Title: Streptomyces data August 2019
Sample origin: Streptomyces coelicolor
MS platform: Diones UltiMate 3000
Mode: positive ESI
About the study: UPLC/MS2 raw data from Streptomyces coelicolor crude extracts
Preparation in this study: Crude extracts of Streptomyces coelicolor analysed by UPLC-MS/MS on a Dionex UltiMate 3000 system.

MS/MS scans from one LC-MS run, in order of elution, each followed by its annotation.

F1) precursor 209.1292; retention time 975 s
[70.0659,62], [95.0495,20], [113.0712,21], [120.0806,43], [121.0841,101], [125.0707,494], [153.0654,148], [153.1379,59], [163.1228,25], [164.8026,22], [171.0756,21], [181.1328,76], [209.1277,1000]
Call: Ion formula C11H17N2O2+; adduct and structure open. Estimated probability 0.97.
Assigned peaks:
- 70.0659 C4H8N+
- 95.0495 C6H7O+
- 113.0712 C5H9N2O+ (loss of C6H8O)
- 120.0806 C8H10N+ (loss of C3H7NO2)
- 125.0707 C6H9N2O+ (loss of C5H8O)
- 153.0654 C7H9N2O2+ (loss of C4H8)
- 153.1379 C9H17N2+ (loss of C2O2)
- 163.1228 C10H15N2+ (loss of CH2O2)
- 181.1328 C10H17N2O+ (loss of CO)
- 209.1277 C11H17N2O2+ (precursor)

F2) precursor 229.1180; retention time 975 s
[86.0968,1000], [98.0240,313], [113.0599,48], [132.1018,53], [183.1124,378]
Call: Likely formula C10H16N2O4 ([M+H]+, ion C10H17N2O4+). Class: Carboxylic acids and derivatives. Estimated probability 0.99.
Possible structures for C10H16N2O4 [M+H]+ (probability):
- CC(C)CC(NC(=O)C=CC(N)=O)C(=O)O (in silico), p=16%
- CCC(C)C(NC(=O)C=CC(N)=O)C(=O)O (in silico), p=5%
- not listed, p=79%
Assigned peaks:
- 86.0968 C5H12N+
- 98.0240 C4H4NO2+
- 113.0599 C6H9O2+
- 132.1018 C6H14NO2+ (loss of C4H3NO2)
- 183.1124 C9H15N2O2+ (loss of CH2O2)

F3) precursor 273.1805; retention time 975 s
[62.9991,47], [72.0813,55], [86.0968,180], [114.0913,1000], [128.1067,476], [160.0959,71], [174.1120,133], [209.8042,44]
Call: Likely formula C13H24N2O4 ([M+H]+, ion C13H25N2O4+). Class: Carboxylic acids and derivatives. Estimated probability 0.98.
Assigned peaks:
- 72.0813 C4H10N+
- 86.0968 C5H12N+
- 114.0913 C6H12NO+
- 128.1067 C7H14NO+
- 160.0959 C7H14NO3+
- 174.1120 C8H16NO3+ (loss of C5H9NO)

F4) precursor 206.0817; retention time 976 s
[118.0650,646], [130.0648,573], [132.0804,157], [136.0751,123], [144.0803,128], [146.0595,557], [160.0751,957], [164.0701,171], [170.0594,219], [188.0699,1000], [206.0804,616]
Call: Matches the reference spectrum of Indolelactic acid. Formula C11H11NO3, ion [M+H]+, structure O=C(O)C(O)Cc1c[nH]c2ccccc12. (Indoles and derivatives).
Assigned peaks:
- 118.0650 C8H8N+ (*c1c[nH]c2ccccc12)
- 130.0648 C9H8N+ indolylmethyl (quinolinium)
- 132.0804 C9H10N+ (*Cc1c[nH]c2ccccc12)
- 144.0803 C10H10N+ (loss of CH2O3)
- 146.0595 C9H8NO+ (loss of C2H4O2)
- 160.0751 C10H10NO+ (loss of CH2O2)
- 170.0594 C11H8NO+ (loss of 2 H2O)
- 188.0699 C11H10NO2+ (loss of H2O)
- 206.0804 C11H12NO3+ (precursor)

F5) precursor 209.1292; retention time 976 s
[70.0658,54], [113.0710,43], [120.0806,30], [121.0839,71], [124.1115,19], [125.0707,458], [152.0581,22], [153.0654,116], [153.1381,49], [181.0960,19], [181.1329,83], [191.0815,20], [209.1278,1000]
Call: Ion formula C11H17N2O2+; adduct and structure open. Estimated probability 0.97.
Assigned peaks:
- 70.0658 C4H8N+
- 113.0710 C5H9N2O+ (loss of C6H8O)
- 120.0806 C8H10N+ (loss of C3H7NO2)
- 124.1115 C8H14N+ (loss of C3H3NO2)
- 125.0707 C6H9N2O+ (loss of C5H8O)
- 153.0654 C7H9N2O2+ (loss of C4H8)
- 153.1381 C9H17N2+ (loss of C2O2)
- 181.0960 C9H13N2O2+ (loss of C2H4)
- 181.1329 C10H17N2O+ (loss of CO)
- 209.1278 C11H17N2O2+ (precursor)

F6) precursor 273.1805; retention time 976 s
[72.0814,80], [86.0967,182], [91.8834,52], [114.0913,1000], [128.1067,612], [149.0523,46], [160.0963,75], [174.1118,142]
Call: Likely formula C13H24N2O4 ([M+H]+, ion C13H25N2O4+). Class: Carboxylic acids and derivatives. Estimated probability 0.98.
Assigned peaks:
- 72.0814 C4H10N+
- 86.0967 C5H12N+
- 114.0913 C6H12NO+
- 128.1067 C7H14NO+
- 160.0963 C7H14NO3+
- 174.1118 C8H16NO3+ (loss of C5H9NO)

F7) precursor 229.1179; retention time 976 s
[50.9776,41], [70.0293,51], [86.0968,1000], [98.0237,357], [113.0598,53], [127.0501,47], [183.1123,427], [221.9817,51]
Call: Likely formula C10H16N2O4 ([M+H]+, ion C10H17N2O4+). Class: Carboxylic acids and derivatives. Estimated probability 0.99.
Possible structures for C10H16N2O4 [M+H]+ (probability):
- CC(C)CC(NC(=O)C=CC(N)=O)C(=O)O (in silico), p=16%
- CCC(C)C(NC(=O)C=CC(N)=O)C(=O)O (in silico), p=5%
- not listed, p=79%
Assigned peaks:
- 70.0293 C3H4NO+
- 86.0968 C5H12N+
- 98.0237 C4H4NO2+
- 113.0598 C6H9O2+
- 127.0501 C5H7N2O2+
- 183.1123 C9H15N2O2+ (loss of CH2O2)

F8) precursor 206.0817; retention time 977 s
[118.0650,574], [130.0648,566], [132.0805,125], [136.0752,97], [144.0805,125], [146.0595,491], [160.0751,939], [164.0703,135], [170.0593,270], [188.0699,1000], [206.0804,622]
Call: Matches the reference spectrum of Indolelactic acid. Formula C11H11NO3, ion [M+H]+, structure O=C(O)C(O)Cc1c[nH]c2ccccc12. Stereochemistry is not determined. Belongs to Indoles and derivatives.
Assigned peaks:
- 118.0650 C8H8N+ (*c1c[nH]c2ccccc12)
- 130.0648 C9H8N+ indolylmethyl (quinolinium)
- 132.0805 C9H10N+ (*Cc1c[nH]c2ccccc12)
- 144.0805 C10H10N+ (loss of CH2O3)
- 146.0595 C9H8NO+ (loss of C2H4O2)
- 160.0751 C10H10NO+ (loss of CH2O2)
- 170.0593 C11H8NO+ (loss of 2 H2O)
- 188.0699 C11H10NO2+ (loss of H2O)
- 206.0804 C11H12NO3+ (precursor)

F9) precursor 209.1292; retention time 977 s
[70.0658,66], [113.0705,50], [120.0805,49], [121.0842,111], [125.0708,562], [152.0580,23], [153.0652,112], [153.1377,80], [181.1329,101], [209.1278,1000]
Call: Ion formula C11H17N2O2+; adduct and structure open. Estimated probability 0.97.
Assigned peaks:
- 70.0658 C4H8N+
- 113.0705 C5H9N2O+ (loss of C6H8O)
- 120.0805 C8H10N+ (loss of C3H7NO2)
- 125.0708 C6H9N2O+ (loss of C5H8O)
- 153.0652 C7H9N2O2+ (loss of C4H8)
- 153.1377 C9H17N2+ (loss of C2O2)
- 181.1329 C10H17N2O+ (loss of CO)
- 209.1278 C11H17N2O2+ (precursor)

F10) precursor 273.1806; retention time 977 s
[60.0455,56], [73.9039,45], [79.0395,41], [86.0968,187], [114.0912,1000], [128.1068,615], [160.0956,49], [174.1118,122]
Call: Likely formula C13H24N2O4 ([M+H]+, ion C13H25N2O4+). Class: Carboxylic acids and derivatives. Estimated probability 0.97.
Assigned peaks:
- 60.0455 C2H6NO+
- 79.0395 C2H7O3+
- 86.0968 C5H12N+
- 114.0912 C6H12NO+
- 128.1068 C7H14NO+
- 160.0956 C7H14NO3+
- 174.1118 C8H16NO3+ (loss of C5H9NO)

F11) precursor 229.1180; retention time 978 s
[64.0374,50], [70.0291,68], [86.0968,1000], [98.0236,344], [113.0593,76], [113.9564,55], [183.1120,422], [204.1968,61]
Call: Likely formula C10H16N2O4 ([M+H]+, ion C10H17N2O4+). Class: Carboxylic acids and derivatives. Estimated probability 0.98.
Possible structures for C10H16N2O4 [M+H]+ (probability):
- CC(C)CC(NC(=O)C=CC(N)=O)C(=O)O (in silico), p=16%
- CCC(C)C(NC(=O)C=CC(N)=O)C(=O)O (in silico), p=5%
- not listed, p=79%
Assigned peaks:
- 70.0291 C3H4NO+
- 86.0968 C5H12N+
- 98.0236 C4H4NO2+
- 113.0593 C6H9O2+
- 183.1120 C9H15N2O2+ (loss of CH2O2)

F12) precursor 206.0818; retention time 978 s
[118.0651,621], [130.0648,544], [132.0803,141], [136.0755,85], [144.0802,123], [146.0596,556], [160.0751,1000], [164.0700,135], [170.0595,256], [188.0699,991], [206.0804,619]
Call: Level 2: Indolelactic acid | C11H11NO3 | [M+H]+ | O=C(O)C(O)Cc1c[nH]c2ccccc12. Class: Organoheterocyclic compounds / Indoles and derivatives.
Assigned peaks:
- 118.0651 C8H8N+ (*c1c[nH]c2ccccc12)
- 130.0648 C9H8N+ indolylmethyl (quinolinium)
- 132.0803 C9H10N+ (*Cc1c[nH]c2ccccc12)
- 144.0802 C10H10N+ (loss of CH2O3)
- 146.0596 C9H8NO+ (loss of C2H4O2)
- 160.0751 C10H10NO+ (loss of CH2O2)
- 170.0595 C11H8NO+ (loss of 2 H2O)
- 188.0699 C11H10NO2+ (loss of H2O)
- 206.0804 C11H12NO3+ (precursor)

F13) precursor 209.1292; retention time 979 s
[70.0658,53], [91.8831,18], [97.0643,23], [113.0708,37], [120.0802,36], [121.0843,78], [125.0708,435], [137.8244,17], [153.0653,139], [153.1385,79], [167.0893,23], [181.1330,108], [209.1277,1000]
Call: Ion formula C11H17N2O2+; adduct and structure open. Estimated probability 0.97.
Assigned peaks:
- 70.0658 C4H8N+
- 97.0643 C6H9O+
- 113.0708 C5H9N2O+ (loss of C6H8O)
- 120.0802 C8H10N+ (loss of C3H7NO2)
- 125.0708 C6H9N2O+ (loss of C5H8O)
- 153.0653 C7H9N2O2+ (loss of C4H8)
- 153.1385 C9H17N2+ (loss of C2O2)
- 181.1330 C10H17N2O+ (loss of CO)
- 209.1277 C11H17N2O2+ (precursor)

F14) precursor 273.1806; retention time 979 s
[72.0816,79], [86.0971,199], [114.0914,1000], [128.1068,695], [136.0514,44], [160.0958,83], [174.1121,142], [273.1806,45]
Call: Likely formula C13H24N2O4 ([M+H]+, ion C13H25N2O4+). Class: Carboxylic acids and derivatives. Estimated probability 0.98.
Assigned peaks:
- 72.0816 C4H10N+
- 86.0971 C5H12N+
- 114.0914 C6H12NO+
- 128.1068 C7H14NO+
- 160.0958 C7H14NO3+
- 174.1121 C8H16NO3+ (loss of C5H9NO)
- 273.1806 C13H25N2O4+ (precursor)

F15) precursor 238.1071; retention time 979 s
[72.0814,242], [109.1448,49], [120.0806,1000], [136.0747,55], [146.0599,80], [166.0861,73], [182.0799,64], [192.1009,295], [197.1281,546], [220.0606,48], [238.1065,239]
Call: Likely formula C12H15NO4 ([M+H]+, ion C12H16NO4+). Class: Carboxylic acids and derivatives. Estimated probability 0.98.
Possible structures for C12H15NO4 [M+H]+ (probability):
- N-lactoyl-phenylalanine, CC(O)C(=O)NC(Cc1ccccc1)C(=O)O, p=17%
- 3-hydroxypropionyl phenylalanine, O=C(CCO)NC(Cc1ccccc1)C(=O)O, p=4%
- not listed, p=79%
Assigned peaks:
- 72.0814 C4H10N+
- 120.0806 C8H10N+
- 136.0747 C8H10NO+
- 146.0599 C9H8NO+ (loss of C3H8O3)
- 166.0861 C9H12NO2+ (loss of C3H4O2)
- 182.0799 C9H12NO3+ (loss of C3H4O)
- 192.1009 C11H14NO2+ (loss of CH2O2)
- 238.1065 C12H16NO4+ (precursor)

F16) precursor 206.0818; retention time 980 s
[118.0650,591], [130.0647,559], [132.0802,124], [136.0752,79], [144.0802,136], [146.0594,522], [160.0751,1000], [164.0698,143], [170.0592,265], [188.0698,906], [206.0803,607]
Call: Indolelactic acid, C11H11NO3, [M+H]+, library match (level 2). SMILES O=C(O)C(O)Cc1c[nH]c2ccccc12 A positional isomer or stereoisomer could give the same spectrum. Class: Organoheterocyclic compounds > Indoles and derivatives.
Assigned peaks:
- 118.0650 C8H8N+ (*c1c[nH]c2ccccc12)
- 130.0647 C9H8N+ indolylmethyl (quinolinium)
- 132.0802 C9H10N+ (*Cc1c[nH]c2ccccc12)
- 144.0802 C10H10N+ (loss of CH2O3)
- 146.0594 C9H8NO+ (loss of C2H4O2)
- 160.0751 C10H10NO+ (loss of CH2O2)
- 170.0592 C11H8NO+ (loss of 2 H2O)
- 188.0698 C11H10NO2+ (loss of H2O)
- 206.0803 C11H12NO3+ (precursor)

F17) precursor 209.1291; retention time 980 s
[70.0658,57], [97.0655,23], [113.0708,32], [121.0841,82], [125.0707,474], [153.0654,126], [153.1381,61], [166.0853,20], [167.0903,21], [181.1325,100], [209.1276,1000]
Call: Ion formula C11H17N2O2+; adduct and structure open. Estimated probability 0.97.
Assigned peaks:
- 70.0658 C4H8N+
- 97.0655 C6H9O+
- 113.0708 C5H9N2O+ (loss of C6H8O)
- 125.0707 C6H9N2O+ (loss of C5H8O)
- 153.0654 C7H9N2O2+ (loss of C4H8)
- 153.1381 C9H17N2+ (loss of C2O2)
- 166.0853 C9H12NO2+ (loss of C2H5N)
- 181.1325 C10H17N2O+ (loss of CO)
- 209.1276 C11H17N2O2+ (precursor)

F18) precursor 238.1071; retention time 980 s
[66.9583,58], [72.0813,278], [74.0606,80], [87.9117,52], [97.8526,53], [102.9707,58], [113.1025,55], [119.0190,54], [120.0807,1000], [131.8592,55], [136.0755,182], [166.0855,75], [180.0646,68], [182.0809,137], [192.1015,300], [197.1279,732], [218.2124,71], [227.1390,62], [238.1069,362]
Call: Likely formula C12H15NO4 ([M+H]+, ion C12H16NO4+). Class: Carboxylic acids and derivatives. Estimated probability 0.96.
Possible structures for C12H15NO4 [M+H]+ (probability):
- N-lactoyl-phenylalanine, CC(O)C(=O)NC(Cc1ccccc1)C(=O)O, p=16%
- 3-hydroxypropionyl phenylalanine, O=C(CCO)NC(Cc1ccccc1)C(=O)O, p=4%
- not listed, p=80%
Assigned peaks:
- 72.0813 C4H10N+
- 74.0606 C3H8NO+
- 120.0807 C8H10N+
- 136.0755 C8H10NO+
- 166.0855 C9H12NO2+ (loss of C3H4O2)
- 180.0646 C9H10NO3+ (loss of C3H6O)
- 182.0809 C9H12NO3+ (loss of C3H4O)
- 192.1015 C11H14NO2+ (loss of CH2O2)
- 238.1069 C12H16NO4+ (precursor)
